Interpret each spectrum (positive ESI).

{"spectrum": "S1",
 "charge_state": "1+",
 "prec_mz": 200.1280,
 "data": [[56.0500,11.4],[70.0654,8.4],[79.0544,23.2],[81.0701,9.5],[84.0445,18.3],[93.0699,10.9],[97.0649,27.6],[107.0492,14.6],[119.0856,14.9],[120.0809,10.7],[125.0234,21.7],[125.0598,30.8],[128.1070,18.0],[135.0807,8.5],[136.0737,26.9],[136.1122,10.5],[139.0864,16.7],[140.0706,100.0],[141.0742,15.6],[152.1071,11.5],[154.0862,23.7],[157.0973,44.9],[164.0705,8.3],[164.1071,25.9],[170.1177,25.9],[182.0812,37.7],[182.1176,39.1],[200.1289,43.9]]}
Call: Composition C10H18NO3+; not identified further. Eluted at 0.6 min.
Annotated peaks: 56.0500 C3H6N+; 70.0654 C4H8N+; 79.0544 C6H7+; 81.0701 C6H9+; 84.0445 C4H6NO+; 93.0699 C7H9+; 97.0649 C6H9O+; 107.0492 C7H7O+ loss of C3H11NO2; 119.0856 C9H11+ loss of CH7NO3; 120.0809 C8H10N+ loss of C2H8O3; 125.0598 C7H9O2+ loss of C3H9NO; 128.1070 C7H14NO+ loss of C3H4O2; 135.0807 C9H11O+ loss of CH7NO2; 136.1122 C9H14N+ loss of CH2O2 + H2O; 140.0706 C7H10NO2+ loss of C3H8O; 152.1071 C9H14NO+ loss of CH4O2; 154.0862 C8H12NO2+ loss of C2H6O; 164.1071 C10H14NO+ loss of 2 H2O; 170.1177 C9H16NO2+ loss of CH2O; 182.1176 C10H16NO2+ loss of H2O; 200.1289 C10H18NO3+ precursor

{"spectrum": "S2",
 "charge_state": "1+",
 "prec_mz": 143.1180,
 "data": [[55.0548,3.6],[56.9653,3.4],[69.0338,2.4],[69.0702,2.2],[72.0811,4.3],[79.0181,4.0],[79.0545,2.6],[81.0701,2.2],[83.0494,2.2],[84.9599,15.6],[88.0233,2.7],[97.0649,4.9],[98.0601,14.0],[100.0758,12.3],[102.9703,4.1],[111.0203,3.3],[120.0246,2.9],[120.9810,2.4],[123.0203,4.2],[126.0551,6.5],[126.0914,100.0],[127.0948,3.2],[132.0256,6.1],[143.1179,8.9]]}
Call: Composition C7H15N2O+; not identified further. Eluted at 0.7 min.
Annotated peaks: 72.0811 C4H10N+ loss of C3H5NO; 97.0649 C6H9O+ loss of CH6N2; 98.0601 C5H8NO+ loss of C2H7N; 100.0758 C5H10NO+ loss of C2H5N; 126.0914 C7H12NO+ loss of NH3; 143.1179 C7H15N2O+ precursor

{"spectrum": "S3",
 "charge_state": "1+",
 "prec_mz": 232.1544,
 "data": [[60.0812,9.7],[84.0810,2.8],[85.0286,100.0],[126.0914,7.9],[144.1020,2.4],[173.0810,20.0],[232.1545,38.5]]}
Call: [M+H]+ of CAR 4:0, C11H21NO4 (rule-based lipid annotation). Eluted at 0.6 min.
Annotated peaks: 60.0812 C3H10N+; 85.0286 C4H5O2+; 126.0914 C7H12NO+; 173.0810 C8H13O4+ loss of C3H9N; 232.1545 C11H22NO4+ precursor

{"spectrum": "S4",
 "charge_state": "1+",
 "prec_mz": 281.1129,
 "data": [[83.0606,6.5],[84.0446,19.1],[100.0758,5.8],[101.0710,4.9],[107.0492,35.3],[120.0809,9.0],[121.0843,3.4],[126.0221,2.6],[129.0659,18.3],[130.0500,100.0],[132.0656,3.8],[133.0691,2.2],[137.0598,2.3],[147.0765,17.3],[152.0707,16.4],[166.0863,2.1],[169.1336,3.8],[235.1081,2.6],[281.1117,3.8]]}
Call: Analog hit: FA 9:4 amide of glutamine | [M+H]+ | delta +1.9793 | +O -CH2. So [M+H]+ of C13H16N2O5. The scaffold is a hypothesis. Eluted at 0.7 min.
Annotated peaks: 83.0606 C4H7N2+; 84.0446 C4H6NO+; 101.0710 C4H9N2O+; 107.0492 C7H7O+; 120.0809 C8H10N+; 129.0659 C5H9N2O2+; 130.0500 C5H8NO3+; 147.0765 C5H11N2O3+; 152.0707 C8H10NO2+; 235.1081 C12H15N2O3+ loss of CH2O2; 281.1117 C13H17N2O5+ precursor

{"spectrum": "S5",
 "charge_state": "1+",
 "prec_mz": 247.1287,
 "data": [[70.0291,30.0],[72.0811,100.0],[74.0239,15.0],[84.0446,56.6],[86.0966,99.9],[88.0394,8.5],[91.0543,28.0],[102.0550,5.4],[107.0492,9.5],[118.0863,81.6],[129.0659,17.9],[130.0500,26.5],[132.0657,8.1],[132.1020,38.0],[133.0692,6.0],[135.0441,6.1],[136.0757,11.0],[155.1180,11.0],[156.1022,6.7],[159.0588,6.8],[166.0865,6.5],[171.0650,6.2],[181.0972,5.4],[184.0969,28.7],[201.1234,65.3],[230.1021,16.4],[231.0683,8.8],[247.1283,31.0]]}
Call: Composition C10H19N2O5+; not identified further. Likely class: Carboxylic acids and derivatives. Eluted at 0.6 min.
Annotated peaks: 70.0291 C3H4NO+; 72.0811 C4H10N+; 74.0239 C2H4NO2+; 84.0446 C4H6NO+; 86.0966 C5H12N+; 88.0394 C3H6NO2+; 91.0543 C7H7+; 102.0550 C4H8NO2+; 107.0492 C7H7O+; 118.0863 C5H12NO2+; 129.0659 C5H9N2O2+; 130.0500 C5H8NO3+; 132.0657 C5H10NO3+; 132.1020 C6H14NO2+; 135.0441 C8H7O2+; 136.0757 C8H10NO+; 155.1180 C8H15N2O+ loss of C2H4O4; 156.1022 C8H14NO2+ loss of C2H5NO3; 166.0865 C9H12NO2+ loss of CH7NO3; 171.0650 C8H11O4+ loss of C2H8N2O; 181.0972 C9H13N2O2+ loss of CH6O3; 184.0969 C9H14NO3+ loss of CH5NO2; 201.1234 C9H17N2O3+ loss of CH2O2; 230.1021 C10H16NO5+ loss of NH3; 247.1283 C10H19N2O5+ precursor

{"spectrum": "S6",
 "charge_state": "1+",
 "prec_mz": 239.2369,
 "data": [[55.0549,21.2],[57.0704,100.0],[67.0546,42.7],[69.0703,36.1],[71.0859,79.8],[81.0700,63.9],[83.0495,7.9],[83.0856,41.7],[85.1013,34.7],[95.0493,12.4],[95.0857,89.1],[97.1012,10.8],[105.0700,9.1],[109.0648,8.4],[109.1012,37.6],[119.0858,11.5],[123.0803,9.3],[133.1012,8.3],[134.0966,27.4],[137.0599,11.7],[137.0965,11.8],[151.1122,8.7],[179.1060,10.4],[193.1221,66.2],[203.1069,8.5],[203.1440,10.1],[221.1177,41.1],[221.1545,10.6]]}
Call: Composition C16H31O+; not identified further. Likely class: Fatty Acyls. Eluted at 0.3 min.
Annotated peaks: 55.0549 C4H7+; 57.0704 C4H9+; 67.0546 C5H7+; 69.0703 C5H9+; 71.0859 C5H11+; 81.0700 C6H9+; 83.0495 C5H7O+; 83.0856 C6H11+; 85.1013 C6H13+; 95.0857 C7H11+; 97.1012 C7H13+; 109.1012 C8H13+

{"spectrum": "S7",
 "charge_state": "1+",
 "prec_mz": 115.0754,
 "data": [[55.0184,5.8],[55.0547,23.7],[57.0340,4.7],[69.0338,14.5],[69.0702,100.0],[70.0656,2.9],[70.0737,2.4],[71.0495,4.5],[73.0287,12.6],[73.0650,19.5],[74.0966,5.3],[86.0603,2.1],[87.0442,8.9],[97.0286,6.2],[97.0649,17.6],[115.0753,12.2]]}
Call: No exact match. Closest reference: Mevalolactone, CC1(O)CCOC(=O)C1 ([M+H]+ 131.0703), shifted by -15.9949 (-O). So [M+H]+ of C6H10O2. Likely change: one oxygen fewer (a deoxy form). The link is tentative. Eluted at 0.3 min.
Annotated peaks: 55.0547 C4H7+ loss of C2H4O2; 69.0338 C4H5O+ loss of C2H6O; 69.0702 C5H9+ loss of CH2O2; 71.0495 C4H7O+ loss of C2H4O; 73.0650 C4H9O+ loss of C2H2O; 87.0442 C4H7O2+ loss of C2H4; 97.0649 C6H9O+ loss of H2O; 115.0753 C6H11O2+ precursor

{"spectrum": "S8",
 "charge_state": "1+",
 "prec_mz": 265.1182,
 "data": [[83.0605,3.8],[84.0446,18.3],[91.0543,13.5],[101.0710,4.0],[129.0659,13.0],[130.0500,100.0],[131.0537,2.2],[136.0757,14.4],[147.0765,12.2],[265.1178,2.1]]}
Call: [M+H]+, C13H16N2O4, NC(=O)CCC(NC(=O)Cc1ccccc1)C(=O)O, Phenylacetylglutamine [level 2]. Belongs to Organic acids and derivatives > Carboxylic acids and derivatives. Eluted at 0.4 min.
Annotated peaks: 83.0605 C4H7N2+; 84.0446 C4H6NO+; 91.0543 C7H7+ benzyl/tropylium; 101.0710 C4H9N2O+; 129.0659 C5H9N2O2+; 130.0500 C5H8NO3+; 136.0757 C8H10NO+; 147.0765 C5H11N2O3+; 265.1178 C13H17N2O4+ precursor

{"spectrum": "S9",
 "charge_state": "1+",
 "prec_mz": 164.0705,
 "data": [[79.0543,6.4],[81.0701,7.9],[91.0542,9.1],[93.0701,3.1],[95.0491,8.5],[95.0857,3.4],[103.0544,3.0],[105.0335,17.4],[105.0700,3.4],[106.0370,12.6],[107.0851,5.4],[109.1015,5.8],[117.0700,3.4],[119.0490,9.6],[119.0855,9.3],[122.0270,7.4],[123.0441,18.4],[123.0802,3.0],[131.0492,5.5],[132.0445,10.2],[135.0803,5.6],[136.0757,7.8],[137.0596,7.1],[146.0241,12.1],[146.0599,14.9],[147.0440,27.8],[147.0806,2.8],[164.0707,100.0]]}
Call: Composition C9H10NO2+; not identified further. Eluted at 0.3 min.
Annotated peaks: 79.0543 C6H7+ loss of C3H3NO2; 81.0701 C6H9+ loss of C3HNO2; 91.0542 C7H7+ loss of C2H3NO2; 93.0701 C7H9+ loss of C2HNO2; 95.0491 C6H7O+ loss of C3H3NO; 103.0544 C8H7+ loss of CH3NO2; 105.0335 C7H5O+ loss of C2H5NO; 105.0700 C8H9+ loss of CHNO2; 119.0490 C8H7O+ loss of CH3NO; 123.0441 C7H7O2+ loss of C2H3N; 132.0445 C8H6NO+ loss of CH4O; 136.0757 C8H10NO+ loss of CO; 137.0596 C8H9O2+ loss of HCN; 146.0599 C9H8NO+ loss of H2O; 147.0440 C9H7O2+ loss of NH3; 164.0707 C9H10NO2+ precursor

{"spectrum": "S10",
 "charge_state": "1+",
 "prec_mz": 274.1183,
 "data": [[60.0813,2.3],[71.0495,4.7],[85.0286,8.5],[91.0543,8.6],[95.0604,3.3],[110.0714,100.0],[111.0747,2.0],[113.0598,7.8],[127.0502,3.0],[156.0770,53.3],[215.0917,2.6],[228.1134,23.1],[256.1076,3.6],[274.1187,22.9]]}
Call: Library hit: C(=O)(O)C(Cc1cnc[nH]1)NC(=O)Cc1ccccc1; C14H15N3O3; [M+H]+. Eluted at 0.7 min.
Annotated peaks: 91.0543 C7H7+ benzyl/tropylium; 95.0604 C5H7N2+; 110.0714 C5H8N3+ histidine immonium; 156.0770 C6H10N3O2+; 228.1134 C13H14N3O+ loss of CH2O2; 256.1076 C14H14N3O2+ loss of H2O; 274.1187 C14H16N3O3+ precursor

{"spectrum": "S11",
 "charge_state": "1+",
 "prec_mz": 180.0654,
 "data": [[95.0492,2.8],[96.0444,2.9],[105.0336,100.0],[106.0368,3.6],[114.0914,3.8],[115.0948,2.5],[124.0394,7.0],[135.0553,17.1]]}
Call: Composition C9H10NO3+; not identified further. Eluted at 0.6 min.
Annotated peaks: 105.0336 C7H5O+ loss of C2H5NO2; 124.0394 C6H6NO2+ loss of C3H4O

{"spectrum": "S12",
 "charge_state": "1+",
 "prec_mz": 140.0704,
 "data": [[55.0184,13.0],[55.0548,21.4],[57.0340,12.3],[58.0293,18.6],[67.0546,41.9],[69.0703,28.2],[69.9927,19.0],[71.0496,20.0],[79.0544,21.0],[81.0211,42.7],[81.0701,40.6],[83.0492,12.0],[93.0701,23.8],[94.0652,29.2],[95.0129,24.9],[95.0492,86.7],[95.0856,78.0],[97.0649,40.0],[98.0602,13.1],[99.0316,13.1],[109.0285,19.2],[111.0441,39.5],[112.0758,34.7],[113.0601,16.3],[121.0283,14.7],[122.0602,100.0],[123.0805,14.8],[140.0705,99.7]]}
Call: Composition C7H10NO2+; not identified further. Eluted at 0.4 min.
Annotated peaks: 55.0184 C3H3O+ loss of C4H7NO; 55.0548 C4H7+ loss of C3H3NO2; 57.0340 C3H5O+ loss of C4H5NO; 58.0293 C2H4NO+ loss of C5H6O; 67.0546 C5H7+ loss of C2H3NO2; 69.0703 C5H9+ loss of C2HNO2; 69.9927 C2NO2+ loss of C5H10; 71.0496 C4H7O+ loss of C3H3NO; 79.0544 C6H7+ loss of CH3NO2; 81.0211 C4H3NO+•; 81.0701 C6H9+ loss of CHNO2; 83.0492 C5H7O+ loss of C2H3NO; 94.0652 C6H8N+ loss of CH2O2; 95.0129 C5H3O2+ loss of C2H7N; 95.0492 C6H7O+ loss of CH3NO; 97.0649 C6H9O+ loss of HNCO; 98.0602 C5H8NO+ loss of C2H2O; 109.0285 C6H5O2+ loss of CH5N; 111.0441 C6H7O2+ loss of CH3N; 112.0758 C6H10NO+ loss of CO; 113.0601 C6H9O2+ loss of HCN; 122.0602 C7H8NO+ loss of H2O; 140.0705 C7H10NO2+ precursor

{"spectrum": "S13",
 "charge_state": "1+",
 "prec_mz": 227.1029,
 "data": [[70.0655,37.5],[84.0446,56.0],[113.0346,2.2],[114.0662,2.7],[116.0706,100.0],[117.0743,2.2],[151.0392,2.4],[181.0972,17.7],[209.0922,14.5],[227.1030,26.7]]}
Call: [M+H]+, C10H14N2O4, O=C1CCC(C(=O)N2CCCC2C(=O)O)N1, PyroGlu-Pro [level 2]. Compound class: Carboxylic acids and derivatives. Eluted at 0.6 min.
Annotated peaks: 70.0655 C4H8N+ pyrrolinium (proline/pyrrolidine immonium); 84.0446 C4H6NO+; 116.0706 C5H10NO2+; 181.0972 C9H13N2O2+ loss of CH2O2; 209.0922 C10H13N2O3+ loss of H2O; 227.1030 C10H15N2O4+ precursor

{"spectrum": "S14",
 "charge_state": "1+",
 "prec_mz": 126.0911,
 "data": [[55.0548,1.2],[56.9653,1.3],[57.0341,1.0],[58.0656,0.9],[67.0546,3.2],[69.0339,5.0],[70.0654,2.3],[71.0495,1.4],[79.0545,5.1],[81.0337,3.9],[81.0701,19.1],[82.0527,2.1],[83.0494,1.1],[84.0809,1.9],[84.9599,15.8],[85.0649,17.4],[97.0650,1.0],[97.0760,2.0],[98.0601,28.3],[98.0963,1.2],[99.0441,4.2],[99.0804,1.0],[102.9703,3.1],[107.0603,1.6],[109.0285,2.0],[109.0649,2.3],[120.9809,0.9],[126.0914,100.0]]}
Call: Composition C7H12NO+; not identified further. Eluted at 0.6 min.
Annotated peaks: 55.0548 C4H7+ loss of C3H5NO; 67.0546 C5H7+ loss of C2H5NO; 69.0339 C4H5O+ loss of C3H7N; 70.0654 C4H8N+ loss of C3H4O; 71.0495 C4H7O+ loss of C3H5N; 79.0545 C6H7+ loss of CH5NO; 81.0337 C5H5O+ loss of C2H7N; 81.0701 C6H9+ loss of CH3NO; 84.0809 C5H10N+ loss of C2H2O; 85.0649 C5H9O+ loss of C2H3N; 98.0601 C5H8NO+ loss of C2H4; 98.0963 C6H12N+ loss of CO; 109.0649 C7H9O+ loss of NH3; 126.0914 C7H12NO+ precursor

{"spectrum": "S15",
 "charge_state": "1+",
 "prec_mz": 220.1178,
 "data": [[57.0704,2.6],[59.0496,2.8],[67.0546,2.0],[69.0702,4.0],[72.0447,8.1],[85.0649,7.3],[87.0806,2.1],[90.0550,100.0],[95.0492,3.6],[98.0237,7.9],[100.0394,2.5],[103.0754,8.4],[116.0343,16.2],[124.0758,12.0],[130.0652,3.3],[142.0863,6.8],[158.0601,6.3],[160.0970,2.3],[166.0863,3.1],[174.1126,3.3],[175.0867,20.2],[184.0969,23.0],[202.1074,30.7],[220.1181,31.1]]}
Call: Neutral formula C9H17NO5 ([M+H]+); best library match pantothenic acid, SMILES C(O)(C(=O)NCCC(=O)O)C(C)(C)CO. Class: Organic oxygen compounds > Organooxygen compounds. Eluted at 0.6 min.
Annotated peaks: 57.0704 C4H9+; 59.0496 C3H7O+; 67.0546 C5H7+; 69.0702 C5H9+; 72.0447 C3H6NO+; 85.0649 C5H9O+; 87.0806 C5H11O+; 90.0550 C3H8NO2+; 95.0492 C6H7O+; 98.0237 C4H4NO2+; 100.0394 C4H6NO2+; 103.0754 C5H11O2+; 116.0343 C4H6NO3+; 124.0758 C7H10NO+ loss of C2H8O4; 142.0863 C7H12NO2+ loss of C2H6O3; 160.0970 C7H14NO3+ loss of C2H4O2; 166.0863 C9H12NO2+ loss of 3 H2O; 174.1126 C8H16NO3+ loss of CH2O2; 184.0969 C9H14NO3+ loss of 2 H2O; 202.1074 C9H16NO4+ loss of H2O; 220.1181 C9H18NO5+ precursor

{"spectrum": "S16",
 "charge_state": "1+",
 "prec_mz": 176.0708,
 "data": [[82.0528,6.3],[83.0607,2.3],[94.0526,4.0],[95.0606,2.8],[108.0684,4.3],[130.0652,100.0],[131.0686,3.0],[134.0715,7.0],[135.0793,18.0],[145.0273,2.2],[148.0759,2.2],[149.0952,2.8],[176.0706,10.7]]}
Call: C10H10NO2+; most likely C10H9NO2 as [M+H]+. No structure assigned. Likely class: Indoles and derivatives. Eluted at 0.4 min.
Annotated peaks: 130.0652 C9H8N+ loss of CH2O2; 176.0706 C10H10NO2+ precursor
Structure candidates for C10H9NO2 [M+H]+, most likely first: Indole-3-acetic acid, O=C(O)Cc1c[nH]c2ccccc12 44%; something else 56%

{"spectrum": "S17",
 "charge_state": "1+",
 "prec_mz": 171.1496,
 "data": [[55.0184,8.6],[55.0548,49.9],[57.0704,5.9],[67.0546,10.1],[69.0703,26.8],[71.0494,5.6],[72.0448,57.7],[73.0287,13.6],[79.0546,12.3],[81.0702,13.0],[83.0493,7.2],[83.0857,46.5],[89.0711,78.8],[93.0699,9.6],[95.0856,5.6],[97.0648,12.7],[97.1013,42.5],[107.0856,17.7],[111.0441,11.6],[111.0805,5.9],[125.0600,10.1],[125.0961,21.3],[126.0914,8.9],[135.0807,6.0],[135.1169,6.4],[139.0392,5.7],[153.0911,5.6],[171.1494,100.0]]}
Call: C9H19N2O+; most likely C9H18N2O as [M+H]+. No structure assigned. Eluted at 0.4 min.
Annotated peaks: 55.0184 C3H3O+; 55.0548 C4H7+; 57.0704 C4H9+; 67.0546 C5H7+; 69.0703 C5H9+; 71.0494 C4H7O+; 72.0448 C3H6NO+ loss of C6H13N; 79.0546 C6H7+ loss of C3H12N2O; 81.0702 C6H9+ loss of C3H10N2O; 83.0493 C5H7O+ loss of C4H12N2; 83.0857 C6H11+ loss of C3H8N2O; 89.0711 C3H9N2O+ loss of C6H10; 93.0699 C7H9+ loss of C2H10N2O; 95.0856 C7H11+ loss of C2H8N2O; 97.0648 C6H9O+ loss of C3H10N2; 97.1013 C7H13+ loss of C2H6N2O; 107.0856 C8H11+ loss of CH8N2O; 111.0805 C7H11O+ loss of C2H8N2; 125.0961 C8H13O+ loss of CH6N2; 126.0914 C7H12NO+ loss of C2H7N; 171.1494 C9H19N2O+ precursor

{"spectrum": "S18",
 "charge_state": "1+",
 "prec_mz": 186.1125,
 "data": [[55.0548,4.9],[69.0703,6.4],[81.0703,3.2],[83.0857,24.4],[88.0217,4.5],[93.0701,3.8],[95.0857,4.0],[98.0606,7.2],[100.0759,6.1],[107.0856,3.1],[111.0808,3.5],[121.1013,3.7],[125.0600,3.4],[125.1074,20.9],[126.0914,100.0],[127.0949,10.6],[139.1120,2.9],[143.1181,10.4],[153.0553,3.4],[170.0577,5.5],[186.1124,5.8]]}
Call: Composition C9H16NO3+; not identified further. Eluted at 0.5 min.
Annotated peaks: 55.0548 C4H7+; 69.0703 C5H9+; 83.0857 C6H11+; 98.0606 C5H8NO+ loss of C4H8O2; 100.0759 C5H10NO+ loss of C4H6O2; 126.0914 C7H12NO+ loss of C2H4O2; 186.1124 C9H16NO3+ precursor

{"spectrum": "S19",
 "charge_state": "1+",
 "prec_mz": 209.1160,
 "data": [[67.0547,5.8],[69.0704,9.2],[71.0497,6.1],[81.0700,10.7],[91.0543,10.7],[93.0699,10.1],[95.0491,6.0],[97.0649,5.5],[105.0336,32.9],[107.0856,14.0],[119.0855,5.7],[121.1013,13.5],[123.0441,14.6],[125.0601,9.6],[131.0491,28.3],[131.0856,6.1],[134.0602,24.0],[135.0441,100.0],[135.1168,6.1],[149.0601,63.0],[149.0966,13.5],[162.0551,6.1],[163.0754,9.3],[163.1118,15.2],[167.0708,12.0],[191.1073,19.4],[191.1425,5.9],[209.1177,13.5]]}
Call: Composition C12H17O3+; not identified further. Eluted at 0.5 min.
Annotated peaks: 67.0547 C5H7+; 69.0704 C5H9+; 71.0497 C4H7O+; 81.0700 C6H9+; 91.0543 C7H7+; 93.0699 C7H9+; 95.0491 C6H7O+; 97.0649 C6H9O+; 105.0336 C7H5O+; 107.0856 C8H11+; 119.0855 C9H11+ loss of C3H6O3; 121.1013 C9H13+ loss of C3H4O3; 123.0441 C7H7O2+ loss of C5H10O; 125.0601 C7H9O2+ loss of C5H8O; 131.0491 C9H7O+ loss of C3H10O2; 131.0856 C10H11+ loss of C2H6O3; 135.0441 C8H7O2+ loss of C4H10O; 135.1168 C10H15+ loss of C2H2O3; 149.0601 C9H9O2+ loss of C3H8O; 149.0966 C10H13O+ loss of C2H4O2; 163.0754 C10H11O2+ loss of C2H6O; 163.1118 C11H15O+ loss of CH2O2; 167.0708 C9H11O3+ loss of C3H6; 191.1073 C12H15O2+ loss of H2O; 209.1177 C12H17O3+ precursor

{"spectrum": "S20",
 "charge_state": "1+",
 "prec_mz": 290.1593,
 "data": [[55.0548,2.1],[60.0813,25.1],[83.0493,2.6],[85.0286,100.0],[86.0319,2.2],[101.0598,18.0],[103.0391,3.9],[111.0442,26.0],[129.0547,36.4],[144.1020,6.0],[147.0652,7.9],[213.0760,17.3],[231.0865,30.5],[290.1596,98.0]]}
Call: C13H23NO6, seen as [M+H]+: CAR 6:1;O2. Belongs to acylcarnitine. Eluted at 0.6 min.
Annotated peaks: 55.0548 C4H7+; 60.0813 C3H10N+; 83.0493 C5H7O+; 85.0286 C4H5O2+; 101.0598 C5H9O2+; 103.0391 C4H7O3+; 111.0442 C6H7O2+; 129.0547 C6H9O3+; 144.1020 C7H14NO2+; 213.0760 C10H13O5+ loss of C3H11NO; 231.0865 C10H15O6+ loss of C3H9N; 290.1596 C13H24NO6+ precursor

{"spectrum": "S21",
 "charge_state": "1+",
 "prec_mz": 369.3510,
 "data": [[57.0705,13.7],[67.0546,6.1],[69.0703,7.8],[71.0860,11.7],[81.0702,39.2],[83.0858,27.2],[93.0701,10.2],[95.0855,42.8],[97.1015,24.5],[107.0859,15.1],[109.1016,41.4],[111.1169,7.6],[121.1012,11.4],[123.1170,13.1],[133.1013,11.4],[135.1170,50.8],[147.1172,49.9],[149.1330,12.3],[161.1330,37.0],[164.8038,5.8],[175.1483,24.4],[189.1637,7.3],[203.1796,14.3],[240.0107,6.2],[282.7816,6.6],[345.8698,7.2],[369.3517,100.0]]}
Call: Composition C27H45+; not identified further. Eluted at 0.5 min.
Annotated peaks: 57.0705 C4H9+; 67.0546 C5H7+; 69.0703 C5H9+; 71.0860 C5H11+; 81.0702 C6H9+; 83.0858 C6H11+; 93.0701 C7H9+; 95.0855 C7H11+; 97.1015 C7H13+; 107.0859 C8H11+; 109.1016 C8H13+; 111.1169 C8H15+; 121.1012 C9H13+; 123.1170 C9H15+; 133.1013 C10H13+; 135.1170 C10H15+; 147.1172 C11H15+; 149.1330 C11H17+; 161.1330 C12H17+; 175.1483 C13H19+; 189.1637 C14H21+; 203.1796 C15H23+; 369.3517 C27H45+ precursor

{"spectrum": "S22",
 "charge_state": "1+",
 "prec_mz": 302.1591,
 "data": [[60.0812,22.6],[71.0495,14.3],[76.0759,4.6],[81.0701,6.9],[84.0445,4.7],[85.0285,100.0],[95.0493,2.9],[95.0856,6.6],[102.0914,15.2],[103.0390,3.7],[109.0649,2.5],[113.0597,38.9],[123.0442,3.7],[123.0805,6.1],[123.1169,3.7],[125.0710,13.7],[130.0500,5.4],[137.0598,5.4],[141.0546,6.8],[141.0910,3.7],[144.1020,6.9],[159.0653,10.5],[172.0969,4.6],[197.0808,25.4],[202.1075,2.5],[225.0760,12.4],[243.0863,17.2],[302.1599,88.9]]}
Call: Level 3: CAR 7:2;O2 | C14H23NO6 | [M+H]+. The places of the oxygens and of any double bond are not determined. Eluted at 0.6 min.
Annotated peaks: 60.0812 C3H10N+; 71.0495 C4H7O+; 76.0759 C3H10NO+; 81.0701 C6H9+; 84.0445 C4H6NO+; 85.0285 C4H5O2+; 95.0856 C7H11+; 102.0914 C5H12NO+; 113.0597 C6H9O2+; 123.0805 C8H11O+; 130.0500 C5H8NO3+; 137.0598 C8H9O2+; 141.0546 C7H9O3+; 144.1020 C7H14NO2+; 159.0653 C7H11O4+; 172.0969 C8H14NO3+; 197.0808 C10H13O4+; 225.0760 C11H13O5+ loss of C3H11NO; 243.0863 C11H15O6+ loss of C3H9N; 302.1599 C14H24NO6+ precursor

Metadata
Sample origin: Homo sapiens
Mass spectrometer: Q Exactive
Clinical group: healthy
Extract: methanol
Method: C18 positive ESI, Q Exactive
Material: urine
Title: Amerindians UrbanizationGradient
MassIVE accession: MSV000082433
